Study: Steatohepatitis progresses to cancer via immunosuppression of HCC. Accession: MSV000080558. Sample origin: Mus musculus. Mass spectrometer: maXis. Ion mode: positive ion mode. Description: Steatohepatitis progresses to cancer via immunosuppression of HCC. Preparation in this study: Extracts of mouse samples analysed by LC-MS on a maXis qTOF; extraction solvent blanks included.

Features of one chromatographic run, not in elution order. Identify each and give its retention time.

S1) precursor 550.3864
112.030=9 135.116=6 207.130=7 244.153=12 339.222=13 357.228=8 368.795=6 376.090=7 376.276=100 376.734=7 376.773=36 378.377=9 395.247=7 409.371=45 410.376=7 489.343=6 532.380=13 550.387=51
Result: Level 3: LPE 23:1 | C28H56NO7P | [M+H]+. The chain is known only by its carbons and double bonds. tR 9.9 min.
Peak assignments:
550.387: precursor
532.380: C28H55NO6P+ (H2O lost)
409.371: C26H49O3+
135.116: C10H15+

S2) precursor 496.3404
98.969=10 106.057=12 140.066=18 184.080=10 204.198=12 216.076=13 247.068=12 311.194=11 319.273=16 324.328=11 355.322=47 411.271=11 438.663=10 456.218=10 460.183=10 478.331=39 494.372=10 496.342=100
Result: lysophosphatidylethanolamine; LPE 19:0; C24H50NO7P; [M+H]+. The spectrum gives chain length, not branching or attachment site. tR 8.9 min.
Peak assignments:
496.342: precursor
478.331: C24H49NO6P+ (H2O lost)
355.322: C22H43O3+
324.328: C21H42NO+

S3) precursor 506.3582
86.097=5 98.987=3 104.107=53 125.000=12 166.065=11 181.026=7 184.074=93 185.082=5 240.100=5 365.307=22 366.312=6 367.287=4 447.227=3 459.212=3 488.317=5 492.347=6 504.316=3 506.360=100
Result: [M+H]+ of LPC O-18:2, C26H52NO6P. tR 8.0 min.
Peak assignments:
506.360: precursor
492.347: C25H51NO6P+ (CH2 lost)
365.307: C23H41O3+
240.100: C8H19NO5P+
184.074: C5H15NO4P+
181.026: C5H10O5P+
166.065: C12H8N+
125.000: C2H6O4P+
104.107: C5H14NO+
86.097: C5H12N+

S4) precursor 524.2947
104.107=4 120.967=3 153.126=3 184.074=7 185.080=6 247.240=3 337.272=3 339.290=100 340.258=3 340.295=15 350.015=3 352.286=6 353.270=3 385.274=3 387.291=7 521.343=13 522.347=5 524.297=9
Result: Composition C24H47NO9P+; not identified further. Likely class: Glycerophospholipids. tR 7.4 min.
Peak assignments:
524.297: precursor
352.286: C21H38NO3+
339.290: C21H39O3+
185.080: C9H13O4+
184.074: C5H15NO4P+

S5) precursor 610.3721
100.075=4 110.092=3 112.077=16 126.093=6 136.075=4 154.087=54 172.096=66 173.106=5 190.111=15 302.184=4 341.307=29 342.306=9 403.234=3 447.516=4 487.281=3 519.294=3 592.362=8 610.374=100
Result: Likely formula C29H56NO10P ([M+H]+, ion C29H57NO10P+). Likely class: Glycerophospholipids. tR 8.6 min.
Candidates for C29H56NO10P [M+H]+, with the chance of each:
CCCCCCCCCCCCCCCCCC(=O)OCC(O)COP(=O)(O)OCC(NC(=O)CCCC)C(=O)O 0.24
CCCCCCCCCCCCCCCCCC(=O)OCC(O)COP(=O)(O)OCCNC(=O)CCCCC(=O)O (in silico) 0.03
other 0.73
Peak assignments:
610.374: precursor
592.362: C29H55NO9P+ (H2O lost)
341.307: C21H41O3+
172.096: C8H14NO3+
154.087: C8H12NO2+
100.075: C5H10NO+

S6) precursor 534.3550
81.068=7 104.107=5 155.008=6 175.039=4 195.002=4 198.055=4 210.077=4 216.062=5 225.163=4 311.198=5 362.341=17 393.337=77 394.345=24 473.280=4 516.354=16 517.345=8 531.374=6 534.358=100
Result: Fragments are those of a lysophosphatidylethanolamine. Mass fits LPE 22:2, C27H52NO7P, as [M+H]+. The chain is known only by its carbons and double bonds. tR 8.8 min.
Peak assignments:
534.358: precursor
394.345: C21H49NO3P+
393.337: C25H45O3+
362.341: C24H44NO+
311.198: C14H32O5P+
210.077: C10H12NO4+
198.055: C12H8NO2+
175.039: C10H7O3+

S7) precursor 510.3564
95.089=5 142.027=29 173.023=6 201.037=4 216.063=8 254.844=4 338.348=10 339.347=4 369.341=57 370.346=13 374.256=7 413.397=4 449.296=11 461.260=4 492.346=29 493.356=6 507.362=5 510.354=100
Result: lysophosphatidylethanolamine; LPE 20:0; C25H52NO7P; [M+H]+. tR 9.3 min.
Peak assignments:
510.354: precursor
492.346: C25H51NO6P+ (H2O lost)
216.063: C5H15NO6P+
142.027: C2H9NO4P+

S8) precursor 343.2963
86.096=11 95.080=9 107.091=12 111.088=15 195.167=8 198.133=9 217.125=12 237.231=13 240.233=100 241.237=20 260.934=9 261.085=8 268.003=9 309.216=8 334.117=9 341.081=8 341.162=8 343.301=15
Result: Composition C19H39N2O3+; not identified further. Likely class: Carboxylic acids and derivatives. tR 5.6 min.
Peak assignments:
240.233: C15H30NO+
86.096: C5H12N+
